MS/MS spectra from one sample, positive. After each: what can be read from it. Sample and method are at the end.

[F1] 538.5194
57.0703 999 C4H9+
67.0544 281 C5H7+
69.0700 391 C5H9+
71.0856 583 C5H11+
73.0469 170
81.0699 427 C6H9+
83.0855 245 C6H11+
85.1012 269 C6H13+
91.0574 263
95.0855 521 C7H11+
109.1012 175 C8H13+
167.0557 283
299.0613 219
301.0588 246
ID: The ion is C34H68NO3+. RT 508 s.

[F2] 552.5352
57.0703 631 C4H9+
60.0447 609 C2H6NO+
67.0544 788 C5H7+
69.0700 560 C5H9+
81.0698 821 C6H9+
83.0854 623 C6H11+
95.0855 999 C7H11+
97.1013 505 C7H13+
109.1011 601 C8H13+
266.2838 479 C18H36N+
284.2942 424 C18H38NO+
299.3494 403
308.2945 474 C20H38NO+
326.3046 446 C20H40NO2+
ID: The ion is C35H70NO3+. RT 505 s.

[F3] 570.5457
55.0547 210 C4H7+
57.0703 260 C4H9+
60.0447 979 C2H6NO+
67.0544 373 C5H7+
69.0700 428 C5H9+
70.0652 213 C4H8N+
71.0856 195 C5H11+
81.0699 649 C6H9+
83.0855 458 C6H11+
95.0855 663 C7H11+
97.1012 402 C7H13+
109.1012 341 C8H13+
266.2840 849 C18H36N+
284.2945 999 C18H38NO+
ID: Ion C35H72NO4+, likely [M+H]+ of C35H71NO4; structure open. Likely class: Sphingolipids. RT 504 s.

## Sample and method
Species named by the depositors: Bacteroidetes
Acquired on: Q Exactive
Preparation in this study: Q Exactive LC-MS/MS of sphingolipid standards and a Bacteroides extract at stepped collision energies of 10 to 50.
Genotype: wild type
Method: MS/MS collision energy 40
Dataset: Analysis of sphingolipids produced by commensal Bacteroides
Tags: sphingolipids, bacteria, Bacteroides, microbiome, ceramides
MassIVE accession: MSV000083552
